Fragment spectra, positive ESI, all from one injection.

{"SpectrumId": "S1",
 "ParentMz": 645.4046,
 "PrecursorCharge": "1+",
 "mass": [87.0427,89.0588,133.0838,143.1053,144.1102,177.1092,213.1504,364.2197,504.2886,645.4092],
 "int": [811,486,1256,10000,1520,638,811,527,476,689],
 "annotation": ["","C4H9O2+","","C8H15O2+","","","","","","precursor"]}
The ion is C30H61O14+. Confidence 0.93. It comes off at 263 s.

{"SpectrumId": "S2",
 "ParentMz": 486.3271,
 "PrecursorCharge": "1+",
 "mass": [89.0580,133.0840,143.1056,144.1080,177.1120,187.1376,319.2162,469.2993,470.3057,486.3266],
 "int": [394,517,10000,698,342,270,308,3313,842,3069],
 "annotation": ["","","C8H15O2+","","","","","C22H45O10+ (NH3 lost)","","precursor"]}
C22H48NO10+; most likely C22H44O10 as [M+NH4]+. No structure assigned. Confidence 0.98. It comes off at 255 s.
Structure candidates for C22H44O10 [M+NH4]+, most likely first: 45% CCCCCC(=O)OCCOCCOCCOCCOCCOCCOCCOCCO | 55% something else

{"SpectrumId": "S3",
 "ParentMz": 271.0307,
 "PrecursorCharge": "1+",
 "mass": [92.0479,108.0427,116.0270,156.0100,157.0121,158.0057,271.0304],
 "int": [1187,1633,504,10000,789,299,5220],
 "annotation": ["","C4H4N4+•","C3H6N3S+ (C6H5NO2S lost)","C4H4N4OS+•","","","precursor"]}
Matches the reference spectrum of sulfamethizole. Formula C9H10N4O2S2, ion [M+H]+, structure Cc1nnc(NS(=O)(=O)c2ccc(N)cc2)s1. Regioisomers cannot be ruled out by MS2. It comes off at 149 s.

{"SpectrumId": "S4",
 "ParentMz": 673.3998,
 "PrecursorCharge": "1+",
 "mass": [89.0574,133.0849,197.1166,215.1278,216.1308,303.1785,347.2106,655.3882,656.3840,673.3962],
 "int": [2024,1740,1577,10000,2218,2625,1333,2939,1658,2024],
 "annotation": ["","","C11H17O3+","C11H19O4+","","C15H27O6+","","C31H59O14+ (H2O lost)","","precursor"]}
C31H61O15+; most likely C31H60O15 as [M+H]+. No structure assigned. Confidence 0.94. It comes off at 236 s.
Structure candidates for C31H60O15 [M+H]+, most likely first: 22% O=C(O)CCCCCCCC(=O)OCCOCCOCCOCCOCCOCCOCCOCCOCCOCCOCCO (in silico) | 78% something else

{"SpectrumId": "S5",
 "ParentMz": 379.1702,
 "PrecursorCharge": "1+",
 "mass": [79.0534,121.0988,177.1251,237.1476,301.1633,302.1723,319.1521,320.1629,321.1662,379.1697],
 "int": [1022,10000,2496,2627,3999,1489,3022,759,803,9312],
 "annotation": ["C6H7+","","C10H18NaO+","C14H21O3+ (C4H7NaO4 lost)","","","C16H24NaO5+ (C2H4O2 lost)","","C16H26NaO5+ (C2H2O2 lost)","precursor"]}
C18H28NaO7+; most likely C18H28O7 as [M+Na]+. No structure assigned. Likely class: Carboxylic acids and derivatives. Confidence 0.94. It comes off at 275 s.

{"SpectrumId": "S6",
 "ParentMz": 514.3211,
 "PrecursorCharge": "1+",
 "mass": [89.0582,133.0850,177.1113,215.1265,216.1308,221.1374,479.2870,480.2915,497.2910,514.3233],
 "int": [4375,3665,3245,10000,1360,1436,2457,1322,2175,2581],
 "annotation": ["","","","C11H19O4+","","C10H21O5+","C23H43O10+ (H2O + NH3 lost)","","","precursor"]}
C23H48NO11+; most likely C23H44O11 as [M+NH4]+. No structure assigned. Confidence 0.91. It comes off at 227 s.
Structure candidates for C23H44O11 [M+NH4]+, most likely first: 18% O=C(O)CCCCCCCC(=O)OCCOCCOCCOCCOCCOCCOCCO (in silico) | 82% something else

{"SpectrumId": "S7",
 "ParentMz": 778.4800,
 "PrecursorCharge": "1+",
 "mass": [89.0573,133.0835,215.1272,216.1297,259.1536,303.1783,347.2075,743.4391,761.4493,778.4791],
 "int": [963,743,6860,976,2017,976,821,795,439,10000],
 "annotation": ["","","C11H19O4+","","C13H23O5+","C15H27O6+","C17H31O7+","C35H67O16+ (H2O + NH3 lost)","C35H69O17+ (NH3 lost)","precursor"]}
C35H72NO17+; most likely C35H68O17 as [M+NH4]+. No structure assigned. Confidence 0.93. It comes off at 242 s.
Structure candidates for C35H68O17 [M+NH4]+, most likely first: 20% O=C(O)CCCCCCCC(=O)OCCOCCOCCOCCOCCOCCOCCOCCOCCOCCOCCOCCOCCO (in silico) | 80% something else

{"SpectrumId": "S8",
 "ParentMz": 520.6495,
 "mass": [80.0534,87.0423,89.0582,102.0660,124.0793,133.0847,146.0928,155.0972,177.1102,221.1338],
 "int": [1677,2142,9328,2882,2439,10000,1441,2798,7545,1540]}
Not annotated. It comes off at 228 s.

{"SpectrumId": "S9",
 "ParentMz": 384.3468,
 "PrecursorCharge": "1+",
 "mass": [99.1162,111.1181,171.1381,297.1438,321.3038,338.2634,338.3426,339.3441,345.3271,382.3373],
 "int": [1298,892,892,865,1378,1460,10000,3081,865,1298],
 "annotation": ["C7H15+","","C10H19O2+","","","","C22H44NO+ (CH2O2 lost)","","",""]}
The ion is C23H46NO3+. Confidence 0.99. It comes off at 462 s.

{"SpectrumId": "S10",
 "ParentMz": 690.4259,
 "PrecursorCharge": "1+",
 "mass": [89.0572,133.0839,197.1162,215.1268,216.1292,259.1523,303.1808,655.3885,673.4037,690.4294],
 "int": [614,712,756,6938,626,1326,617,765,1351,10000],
 "annotation": ["","","C11H17O3+","C11H19O4+","","C13H23O5+","C15H27O6+","C31H59O14+ (H2O + NH3 lost)","","precursor"]}
C31H64NO15+; most likely C31H60O15 as [M+NH4]+. No structure assigned. Confidence 0.93. It comes off at 238 s.
Structure candidates for C31H60O15 [M+NH4]+, most likely first: 19% O=C(O)CCCCCCCC(=O)OCCOCCOCCOCCOCCOCCOCCOCCOCCOCCOCCO (in silico) | 81% something else

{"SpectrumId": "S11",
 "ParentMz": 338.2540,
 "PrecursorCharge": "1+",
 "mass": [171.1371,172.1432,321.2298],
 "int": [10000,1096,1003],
 "annotation": ["C10H19O2+ (C6H17NO4 lost)","",""]}
The ion is C16H36NO6+. This ion alone may not settle the call. Confidence 0.98. It comes off at 290 s.

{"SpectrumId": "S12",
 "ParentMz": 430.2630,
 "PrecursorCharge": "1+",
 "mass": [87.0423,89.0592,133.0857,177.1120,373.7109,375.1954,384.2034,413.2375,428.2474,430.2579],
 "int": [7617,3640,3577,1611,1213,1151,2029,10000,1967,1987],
 "annotation": ["","C4H9O2+","","","","","","C18H37O10+ (NH3 lost)","",""]}
C18H40NO10+; most likely C18H36O10 as [M+NH4]+. No structure assigned. Confidence 0.92. It comes off at 175 s.
Structure candidates for C18H36O10 [M+NH4]+, most likely first: 20% CC(=O)OCCOCCOCCOCCOCCOCCOCCOCCO (in silico) | 80% something else

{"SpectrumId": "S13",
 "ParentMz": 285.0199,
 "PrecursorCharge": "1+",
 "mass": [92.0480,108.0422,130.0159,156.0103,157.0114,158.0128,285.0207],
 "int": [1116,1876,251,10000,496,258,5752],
 "annotation": ["","C4H4N4+•","C4H5ClN3+ (C6H5NO2S lost)","C6H6NO2S+ (C4H4ClN3 lost)","","","precursor"]}
C10H9ClN4O2S, seen as [M+H]+. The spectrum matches Sulfachloropyridazine, Nc1ccc(S(=O)(=O)Nc2ccc(Cl)nn2)cc1 (MSI level 2). Could also be Sulfaclozine (Nc1ccc(S(=O)(=O)Nc2cncc(Cl)n2)cc1). (Benzene and substituted derivatives). It comes off at 166 s.

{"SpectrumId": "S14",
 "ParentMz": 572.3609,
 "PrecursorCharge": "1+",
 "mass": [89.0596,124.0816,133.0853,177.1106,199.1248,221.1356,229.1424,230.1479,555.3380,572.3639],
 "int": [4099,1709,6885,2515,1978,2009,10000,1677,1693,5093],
 "annotation": ["C4H9O2+","","","","","","C12H21O4+","","C26H51O12+ (NH3 lost)","precursor"]}
C26H54NO12+; most likely C26H50O12 as [M+NH4]+. No structure assigned. Confidence 0.93. It comes off at 245 s.
Structure candidates for C26H50O12 [M+NH4]+, most likely first: 17% O=C(O)CCCCCCCCC(=O)OCCOCCOCCOCCOCCOCCOCCOCCO (in silico) | 4% O=C(CCCCCCCCC(=O)OCCOCCOCCOCCO)OCCOCCOCCOCCO | 79% something else

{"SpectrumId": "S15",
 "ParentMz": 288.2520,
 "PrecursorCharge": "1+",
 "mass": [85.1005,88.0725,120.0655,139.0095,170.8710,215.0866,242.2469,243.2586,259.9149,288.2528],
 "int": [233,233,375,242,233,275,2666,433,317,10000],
 "annotation": ["C6H13+","","C4H10NO3+ (C12H24 lost)","","","","C15H32NO+ (CH2O2 lost)","","","precursor"]}
The ion is C16H34NO3+. Confidence 0.91. It comes off at 285 s.

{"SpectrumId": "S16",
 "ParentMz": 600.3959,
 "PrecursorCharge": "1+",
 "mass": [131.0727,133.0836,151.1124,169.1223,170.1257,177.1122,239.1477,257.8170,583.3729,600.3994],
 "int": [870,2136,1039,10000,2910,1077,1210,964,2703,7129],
 "annotation": ["","","C10H15O+","C10H17O2+","","","C10H23O6+","","C32H52N2NaO6+ (NH3 lost)","precursor"]}
Formula C32H55N3O6 ([M+Na]+), rings plus double bonds: 7. No structure assigned. It comes off at 279 s.

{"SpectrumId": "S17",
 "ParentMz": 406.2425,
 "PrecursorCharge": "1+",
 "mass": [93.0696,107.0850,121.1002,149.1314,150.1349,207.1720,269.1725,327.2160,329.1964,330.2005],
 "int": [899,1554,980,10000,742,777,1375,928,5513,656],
 "annotation": ["C7H9+","C8H11+","C9H13+","C11H17+","","","C15H25O4+ (C4H11NO4 lost)","C18H31O5+ (CH5NO3 lost)","C17H29O6+ (C2H7NO2 lost)",""]}
C19H36NO8+; most likely C19H32O8 as [M+NH4]+. No structure assigned. Confidence 0.96. It comes off at 314 s.

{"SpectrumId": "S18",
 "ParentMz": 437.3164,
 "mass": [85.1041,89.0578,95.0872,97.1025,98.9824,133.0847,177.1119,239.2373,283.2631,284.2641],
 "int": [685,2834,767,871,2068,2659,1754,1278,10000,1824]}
No annotation. It comes off at 445 s.

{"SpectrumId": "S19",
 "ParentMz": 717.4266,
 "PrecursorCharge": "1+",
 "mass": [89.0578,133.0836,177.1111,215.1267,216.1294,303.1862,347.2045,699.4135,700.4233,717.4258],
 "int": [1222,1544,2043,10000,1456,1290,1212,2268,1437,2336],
 "annotation": ["","","","C11H19O4+","","","C17H31O7+","C33H63O15+ (H2O lost)","","precursor"]}
C33H65O16+; most likely C33H64O16 as [M+H]+. No structure assigned. Confidence 0.94. It comes off at 239 s.
Structure candidates for C33H64O16 [M+H]+, most likely first: 21% O=C(O)CCCCCCCC(=O)OCCOCCOCCOCCOCCOCCOCCOCCOCCOCCOCCOCCO (in silico) | 79% something else

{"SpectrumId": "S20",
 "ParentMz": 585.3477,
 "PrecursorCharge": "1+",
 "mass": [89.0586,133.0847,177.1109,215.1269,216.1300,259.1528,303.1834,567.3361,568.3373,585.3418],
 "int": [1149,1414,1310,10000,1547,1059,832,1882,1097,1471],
 "annotation": ["C4H9O2+","","","C11H19O4+","","C13H23O5+","","C27H51O12+ (H2O lost)","","precursor"]}
C27H53O13+; most likely C27H52O13 as [M+H]+. No structure assigned. Confidence 0.93. It comes off at 232 s.
Structure candidates for C27H52O13 [M+H]+, most likely first: 17% O=C(O)CCCCCCCC(=O)OCCOCCOCCOCCOCCOCCOCCOCCOCCO (in silico) | 4% O=C(CCCCCCCC(=O)OCCOCCOCCOCCOCCO)OCCOCCOCCOCCO (in silico) | 79% something else

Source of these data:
Acquired on: maXis
Study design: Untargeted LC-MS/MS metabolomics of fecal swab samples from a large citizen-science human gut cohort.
Run type: blank
Data set: AmericanGut3K dataset
